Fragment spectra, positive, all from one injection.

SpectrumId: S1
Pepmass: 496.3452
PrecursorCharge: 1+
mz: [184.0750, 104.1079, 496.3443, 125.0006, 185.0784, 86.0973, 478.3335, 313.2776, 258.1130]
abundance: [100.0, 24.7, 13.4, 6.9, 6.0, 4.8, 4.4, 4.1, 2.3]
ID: Lipid: LPC 16:0 (C24H50NO7P, [M+H]+). Observed at 6.6 min.
Assigned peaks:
- m/z 496.3443 C24H51NO7P+ (precursor)
- m/z 478.3335 C24H49NO6P+ loss of H2O
- m/z 125.0006 C2H6O4P+
- m/z 104.1079 C5H14NO+
- m/z 86.0973 C5H12N+

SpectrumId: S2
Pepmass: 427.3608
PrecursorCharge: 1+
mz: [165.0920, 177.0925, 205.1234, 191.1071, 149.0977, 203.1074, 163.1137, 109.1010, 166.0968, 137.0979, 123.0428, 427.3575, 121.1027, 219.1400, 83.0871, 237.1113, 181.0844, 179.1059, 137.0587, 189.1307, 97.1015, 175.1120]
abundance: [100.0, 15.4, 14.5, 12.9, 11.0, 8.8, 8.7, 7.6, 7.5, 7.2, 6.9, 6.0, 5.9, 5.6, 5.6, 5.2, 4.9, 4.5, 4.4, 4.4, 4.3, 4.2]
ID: Composition C29H47O2+; not identified further. Class: Prenol lipids. Observed at 8.2 min.
Chance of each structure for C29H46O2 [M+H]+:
- CC(C)=CCCC(C)=CCCC(C)CCCC1(C)CCc2c(C)c(O)c(C)c(C)c2O1 (48%)
- not listed (52%)
Assigned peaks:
- m/z 427.3575 C29H47O2+ (precursor)
- m/z 219.1400 C14H19O2+
- m/z 205.1234 C13H17O2+
- m/z 203.1074 C13H15O2+
- m/z 191.1071 C12H15O2+
- m/z 179.1059 C11H15O2+
- m/z 177.0925 C11H13O2+
- m/z 175.1120 C12H15O+
- m/z 165.0920 C10H13O2+
- m/z 163.1137 C11H15O+
- m/z 149.0977 C10H13O+
- m/z 137.0979 C9H13O+
- m/z 137.0587 C8H9O2+
- m/z 121.1027 C9H13+
- m/z 109.1010 C8H13+
- m/z 97.1015 C7H13+
- m/z 83.0871 C6H11+

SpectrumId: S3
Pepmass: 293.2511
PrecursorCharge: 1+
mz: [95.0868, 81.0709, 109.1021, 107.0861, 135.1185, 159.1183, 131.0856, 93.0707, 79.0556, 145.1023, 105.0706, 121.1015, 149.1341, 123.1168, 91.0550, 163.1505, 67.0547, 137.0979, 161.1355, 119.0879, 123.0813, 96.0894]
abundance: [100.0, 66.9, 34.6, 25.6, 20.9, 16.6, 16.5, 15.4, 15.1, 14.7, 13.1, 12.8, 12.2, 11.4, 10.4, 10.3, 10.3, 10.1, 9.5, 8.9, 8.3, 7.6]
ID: C19H33O2+; most likely C19H32O2 as [M+H]+. No structure assigned. Class: Fatty Acyls. Observed at 7.5 min.
Assigned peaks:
- m/z 163.1505 C12H19+
- m/z 159.1183 C12H15+
- m/z 149.1341 C11H17+
- m/z 145.1023 C11H13+
- m/z 137.0979 C9H13O+
- m/z 135.1185 C10H15+
- m/z 131.0856 C10H11+
- m/z 123.1168 C9H15+
- m/z 123.0813 C8H11O+
- m/z 121.1015 C9H13+
- m/z 109.1021 C8H13+
- m/z 107.0861 C8H11+
- m/z 105.0706 C8H9+
- m/z 95.0868 C7H11+
- m/z 93.0707 C7H9+
- m/z 91.0550 C7H7+
- m/z 81.0709 C6H9+
- m/z 79.0556 C6H7+
- m/z 67.0547 C5H7+

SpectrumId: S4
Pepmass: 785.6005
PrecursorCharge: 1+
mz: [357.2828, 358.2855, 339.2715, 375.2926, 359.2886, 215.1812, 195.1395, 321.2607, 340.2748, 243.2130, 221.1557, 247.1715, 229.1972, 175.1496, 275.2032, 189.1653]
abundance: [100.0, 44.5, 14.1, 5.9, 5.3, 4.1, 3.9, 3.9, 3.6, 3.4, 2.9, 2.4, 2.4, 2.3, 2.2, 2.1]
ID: Composition C48H81O8+; not identified further. Class: Steroids and steroid derivatives. Observed at 6.1 min.
Chance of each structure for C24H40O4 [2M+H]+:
- ChenoDeoxyCholic acid, CC(CCC(=O)O)C1CCC2C3C(O)CC4CC(O)CCC4(C)C3CCC12C (30%)
- Hyodeoxycholic acid, CC(CCC(=O)O)C1CCC2C3CC(O)C4CC(O)CCC4(C)C3CCC12C (6%)
- not listed (64%)
Assigned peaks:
- m/z 375.2926 C24H39O3+
- m/z 357.2828 C24H37O2+
- m/z 339.2715 C24H35O+
- m/z 215.1812 C16H23+

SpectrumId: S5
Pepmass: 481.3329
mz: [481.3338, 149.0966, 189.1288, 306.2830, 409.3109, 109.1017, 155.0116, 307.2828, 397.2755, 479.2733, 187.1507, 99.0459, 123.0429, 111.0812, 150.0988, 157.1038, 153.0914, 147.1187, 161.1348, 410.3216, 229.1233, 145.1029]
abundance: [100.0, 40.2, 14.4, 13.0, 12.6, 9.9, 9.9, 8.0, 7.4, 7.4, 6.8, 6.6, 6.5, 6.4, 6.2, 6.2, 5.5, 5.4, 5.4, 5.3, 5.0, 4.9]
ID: No confident match or formula. Observed at 6.2 min.

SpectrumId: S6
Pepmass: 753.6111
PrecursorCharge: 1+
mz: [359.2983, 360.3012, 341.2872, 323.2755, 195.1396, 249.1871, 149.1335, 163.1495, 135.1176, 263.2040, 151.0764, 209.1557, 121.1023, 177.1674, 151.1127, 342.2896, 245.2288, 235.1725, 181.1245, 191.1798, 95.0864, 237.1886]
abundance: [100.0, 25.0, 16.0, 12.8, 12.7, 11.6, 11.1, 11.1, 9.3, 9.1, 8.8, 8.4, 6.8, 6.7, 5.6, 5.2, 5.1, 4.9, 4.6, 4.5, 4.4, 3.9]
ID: Composition C48H81O6+; not identified further. Class: Steroids and steroid derivatives. Observed at 7.0 min.
Assigned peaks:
- m/z 359.2983 C24H39O2+
- m/z 341.2872 C24H37O+
- m/z 323.2755 C24H35+
- m/z 263.2040 C17H27O2+
- m/z 249.1871 C16H25O2+
- m/z 245.2288 C18H29+
- m/z 235.1725 C15H23O2+
- m/z 209.1557 C13H21O2+
- m/z 195.1396 C12H19O2+
- m/z 191.1798 C14H23+
- m/z 181.1245 C11H17O2+
- m/z 163.1495 C12H19+
- m/z 151.1127 C10H15O+
- m/z 151.0764 C9H11O2+
- m/z 149.1335 C11H17+
- m/z 135.1176 C10H15+
- m/z 121.1023 C9H13+
- m/z 95.0864 C7H11+

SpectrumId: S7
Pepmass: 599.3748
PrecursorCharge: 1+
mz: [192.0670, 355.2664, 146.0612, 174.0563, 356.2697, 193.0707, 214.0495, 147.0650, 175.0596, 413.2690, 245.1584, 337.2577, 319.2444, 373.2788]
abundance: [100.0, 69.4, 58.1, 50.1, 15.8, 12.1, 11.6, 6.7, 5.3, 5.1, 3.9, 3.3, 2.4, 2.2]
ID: C34H51N2O7+; most likely C34H47NO7 as [M+NH4]+. No structure assigned. Observed at 6.2 min.
Chance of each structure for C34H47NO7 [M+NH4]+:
- CC(CCC(=O)O)C1CCC2C3C(O)CC4CC(OC(=O)CC5C(=O)Nc6ccccc65)CCC4(C)C3CC(O)C12C (in silico) (15%)
- not listed (85%)
Assigned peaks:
- m/z 355.2664 C24H35O2+
- m/z 214.0495 C12H8NO3+
- m/z 192.0670 C10H10NO3+
- m/z 174.0563 C10H8NO2+
- m/z 146.0612 C9H8NO+

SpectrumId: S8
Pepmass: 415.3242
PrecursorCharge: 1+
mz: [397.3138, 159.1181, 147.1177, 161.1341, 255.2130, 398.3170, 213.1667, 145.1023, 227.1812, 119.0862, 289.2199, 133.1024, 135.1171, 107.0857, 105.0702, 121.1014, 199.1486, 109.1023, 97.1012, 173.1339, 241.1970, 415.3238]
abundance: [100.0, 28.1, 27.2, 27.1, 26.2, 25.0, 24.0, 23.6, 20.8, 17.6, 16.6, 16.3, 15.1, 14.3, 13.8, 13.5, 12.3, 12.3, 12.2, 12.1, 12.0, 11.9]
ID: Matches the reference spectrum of trihydroxycholestanoic acid. Formula C27H46O5, ion [M+H-2H2O]+, structure CC(CCCC(C)C1CCC2C3C(O)CC4CC(O)CCC4(C)C3CC(O)C12C)C(=O)O. (Lipids and lipid-like molecules > Steroids and steroid derivatives). Observed at 6.2 min.
Assigned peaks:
- m/z 415.3238 C27H43O3+ (precursor)
- m/z 397.3138 C27H41O2+ loss of H2O
- m/z 289.2199 C19H29O2+
- m/z 255.2130 C19H27+
- m/z 241.1970 C18H25+
- m/z 227.1812 C17H23+
- m/z 213.1667 C16H21+
- m/z 199.1486 C15H19+
- m/z 173.1339 C13H17+
- m/z 161.1341 C12H17+
- m/z 159.1181 C12H15+
- m/z 147.1177 C11H15+
- m/z 145.1023 C11H13+
- m/z 135.1171 C10H15+
- m/z 133.1024 C10H13+
- m/z 121.1014 C9H13+
- m/z 119.0862 C9H11+
- m/z 109.1023 C8H13+
- m/z 107.0857 C8H11+
- m/z 105.0702 C8H9+

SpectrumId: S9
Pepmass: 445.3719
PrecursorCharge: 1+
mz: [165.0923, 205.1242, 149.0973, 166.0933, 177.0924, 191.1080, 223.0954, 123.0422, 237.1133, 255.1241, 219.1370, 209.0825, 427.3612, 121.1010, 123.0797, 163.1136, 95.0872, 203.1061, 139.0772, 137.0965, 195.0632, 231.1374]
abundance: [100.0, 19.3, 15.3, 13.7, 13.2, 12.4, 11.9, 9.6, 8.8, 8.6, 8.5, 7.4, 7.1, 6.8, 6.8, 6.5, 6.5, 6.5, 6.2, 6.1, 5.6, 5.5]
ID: Composition C29H49O3+; not identified further. Class: Prenol lipids. Observed at 8.2 min.
Chance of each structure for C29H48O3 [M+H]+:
- Cc1c(C)c2c(c(C)c1O)CC(=O)C(C)(CCCC(C)CCCC(C)CCCC(C)C)O2 (7%)
- Cc1c(C)c2c(c(C)c1O)CCC(C)(CCCC(C)CCCC(C)CCCC(C)C=O)O2 (in silico) (5%)
- not listed (88%)
Assigned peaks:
- m/z 427.3612 C29H47O2+ loss of H2O
- m/z 231.1374 C15H19O2+
- m/z 219.1370 C14H19O2+
- m/z 205.1242 C13H17O2+
- m/z 203.1061 C13H15O2+
- m/z 191.1080 C12H15O2+
- m/z 177.0924 C11H13O2+
- m/z 165.0923 C10H13O2+
- m/z 163.1136 C11H15O+
- m/z 149.0973 C10H13O+
- m/z 139.0772 C8H11O2+
- m/z 137.0965 C9H13O+
- m/z 123.0797 C8H11O+
- m/z 121.1010 C9H13+
- m/z 95.0872 C7H11+

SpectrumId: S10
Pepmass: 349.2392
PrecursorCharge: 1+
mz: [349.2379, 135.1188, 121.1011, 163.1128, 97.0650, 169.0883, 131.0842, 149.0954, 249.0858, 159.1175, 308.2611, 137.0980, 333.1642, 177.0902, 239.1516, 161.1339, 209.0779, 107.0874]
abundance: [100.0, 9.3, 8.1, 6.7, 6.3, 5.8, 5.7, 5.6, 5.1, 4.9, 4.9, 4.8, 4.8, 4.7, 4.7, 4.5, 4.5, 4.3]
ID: Composition C21H33O4+; not identified further. Observed at 6.8 min.
Chance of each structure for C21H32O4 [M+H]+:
- Protomycinolide IV, CCC1OC(=O)C=CC(C)C(O)C(C)CC(C)C(=O)C=CC=CC1C (13%)
- not listed (87%)
Assigned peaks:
- m/z 349.2379 C21H33O4+ (precursor)
- m/z 177.0902 C11H13O2+
- m/z 169.0883 C9H13O3+
- m/z 163.1128 C11H15O+
- m/z 161.1339 C12H17+
- m/z 159.1175 C12H15+
- m/z 149.0954 C10H13O+
- m/z 137.0980 C9H13O+
- m/z 135.1188 C10H15+
- m/z 131.0842 C10H11+
- m/z 121.1011 C9H13+
- m/z 107.0874 C8H11+
- m/z 97.0650 C6H9O+

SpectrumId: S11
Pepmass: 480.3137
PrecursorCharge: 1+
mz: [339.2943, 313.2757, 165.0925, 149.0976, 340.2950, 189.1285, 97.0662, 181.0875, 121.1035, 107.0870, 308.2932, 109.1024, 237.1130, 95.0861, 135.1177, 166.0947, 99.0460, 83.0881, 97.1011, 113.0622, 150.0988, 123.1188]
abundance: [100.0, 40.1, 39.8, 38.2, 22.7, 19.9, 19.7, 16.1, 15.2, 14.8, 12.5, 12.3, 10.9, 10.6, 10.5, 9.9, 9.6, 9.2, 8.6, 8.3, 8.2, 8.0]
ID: [M+H]+ of LPE 18:1, C23H46NO7P (rule-based lipid annotation). Observed at 6.6 min.
Assigned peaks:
- m/z 339.2943 C21H39O3+
- m/z 313.2757 C19H37O3+
- m/z 308.2932 C20H38NO+
- m/z 237.1130 C13H17O4+
- m/z 189.1285 C13H17O+
- m/z 181.0875 C10H13O3+
- m/z 165.0925 C10H13O2+
- m/z 149.0976 C10H13O+
- m/z 135.1177 C10H15+
- m/z 123.1188 C9H15+
- m/z 121.1035 C9H13+
- m/z 109.1024 C8H13+
- m/z 107.0870 C8H11+
- m/z 99.0460 C5H7O2+
- m/z 97.1011 C7H13+
- m/z 97.0662 C6H9O+
- m/z 95.0861 C7H11+

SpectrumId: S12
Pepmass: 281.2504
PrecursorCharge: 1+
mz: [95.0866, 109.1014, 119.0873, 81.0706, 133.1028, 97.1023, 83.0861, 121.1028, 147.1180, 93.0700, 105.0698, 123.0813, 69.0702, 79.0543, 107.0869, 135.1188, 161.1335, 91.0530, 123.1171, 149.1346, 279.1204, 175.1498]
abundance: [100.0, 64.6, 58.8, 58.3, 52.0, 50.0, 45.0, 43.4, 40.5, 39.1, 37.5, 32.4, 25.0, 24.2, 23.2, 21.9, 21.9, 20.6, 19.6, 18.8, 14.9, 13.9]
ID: Composition C18H33O2+; not identified further. Class: Fatty Acyls. Observed at 8.1 min.
Assigned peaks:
- m/z 149.1346 C11H17+
- m/z 147.1180 C11H15+
- m/z 135.1188 C10H15+
- m/z 133.1028 C10H13+
- m/z 123.1171 C9H15+
- m/z 123.0813 C8H11O+
- m/z 121.1028 C9H13+
- m/z 119.0873 C9H11+
- m/z 109.1014 C8H13+
- m/z 107.0869 C8H11+
- m/z 105.0698 C8H9+
- m/z 97.1023 C7H13+
- m/z 95.0866 C7H11+
- m/z 93.0700 C7H9+
- m/z 91.0530 C7H7+
- m/z 83.0861 C6H11+
- m/z 81.0706 C6H9+
- m/z 79.0543 C6H7+
- m/z 69.0702 C5H9+

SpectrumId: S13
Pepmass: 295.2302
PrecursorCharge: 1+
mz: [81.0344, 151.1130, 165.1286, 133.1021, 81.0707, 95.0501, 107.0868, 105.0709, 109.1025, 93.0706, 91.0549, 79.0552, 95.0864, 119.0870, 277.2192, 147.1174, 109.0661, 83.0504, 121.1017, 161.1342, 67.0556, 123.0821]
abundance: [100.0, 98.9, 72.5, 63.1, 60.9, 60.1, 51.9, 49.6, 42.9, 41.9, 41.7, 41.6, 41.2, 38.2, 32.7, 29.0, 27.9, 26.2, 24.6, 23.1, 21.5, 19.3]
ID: C18H31O3+; most likely C18H30O3 as [M+H]+. No structure assigned. Class: Fatty Acyls. Observed at 6.8 min.
Assigned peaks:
- m/z 277.2192 C18H29O2+ loss of H2O
- m/z 165.1286 C11H17O+
- m/z 161.1342 C12H17+
- m/z 151.1130 C10H15O+
- m/z 147.1174 C11H15+
- m/z 133.1021 C10H13+
- m/z 123.0821 C8H11O+
- m/z 121.1017 C9H13+
- m/z 119.0870 C9H11+
- m/z 109.1025 C8H13+
- m/z 109.0661 C7H9O+
- m/z 107.0868 C8H11+
- m/z 105.0709 C8H9+
- m/z 95.0864 C7H11+
- m/z 95.0501 C6H7O+
- m/z 93.0706 C7H9+
- m/z 91.0549 C7H7+
- m/z 83.0504 C5H7O+
- m/z 81.0707 C6H9+
- m/z 81.0344 C5H5O+
- m/z 79.0552 C6H7+
- m/z 67.0556 C5H7+

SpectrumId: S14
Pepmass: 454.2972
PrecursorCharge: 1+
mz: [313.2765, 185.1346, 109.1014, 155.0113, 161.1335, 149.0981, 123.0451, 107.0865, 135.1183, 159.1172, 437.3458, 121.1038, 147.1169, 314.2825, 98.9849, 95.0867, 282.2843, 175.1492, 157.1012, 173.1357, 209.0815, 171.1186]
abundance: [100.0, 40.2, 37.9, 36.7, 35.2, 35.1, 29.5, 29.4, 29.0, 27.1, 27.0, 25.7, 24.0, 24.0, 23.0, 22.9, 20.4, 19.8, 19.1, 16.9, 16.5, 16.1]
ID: [M+H]+ of LPE 16:0, C21H44NO7P (rule-based lipid annotation). Observed at 6.6 min.
Assigned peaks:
- m/z 313.2765 C19H37O3+
- m/z 209.0815 C11H13O4+
- m/z 185.1346 C14H17+
- m/z 175.1492 C13H19+
- m/z 171.1186 C13H15+
- m/z 161.1335 C12H17+
- m/z 159.1172 C12H15+
- m/z 157.1012 C12H13+
- m/z 155.0113 C3H8O5P+
- m/z 149.0981 C10H13O+
- m/z 147.1169 C11H15+
- m/z 135.1183 C10H15+
- m/z 109.1014 C8H13+
- m/z 107.0865 C8H11+
- m/z 98.9849 H4O4P+
- m/z 95.0867 C7H11+

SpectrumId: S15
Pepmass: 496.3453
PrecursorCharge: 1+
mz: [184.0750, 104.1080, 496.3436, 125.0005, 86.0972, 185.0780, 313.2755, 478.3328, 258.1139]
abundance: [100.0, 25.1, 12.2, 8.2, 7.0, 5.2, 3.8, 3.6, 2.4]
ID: Composition C24H51NO7P+; not identified further. Class: Glycerophospholipids. Observed at 6.7 min.
Assigned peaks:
- m/z 496.3436 C24H51NO7P+ (precursor)
- m/z 125.0005 C2H6O4P+
- m/z 104.1080 C5H14NO+
- m/z 86.0972 C5H12N+

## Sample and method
Organism: Mus musculus
Instrument: maXis
Preparation in this study: Fecal samples extracted with methanol; C18 reversed-phase UHPLC, Bruker maXis Impact, positive polarity LC-MS/MS.
Study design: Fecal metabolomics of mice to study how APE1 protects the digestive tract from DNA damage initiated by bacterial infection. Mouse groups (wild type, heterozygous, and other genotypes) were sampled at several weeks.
Material: feces
Method: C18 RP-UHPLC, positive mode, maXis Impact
Extract: methanol
Study: SEED Mouse Fecal
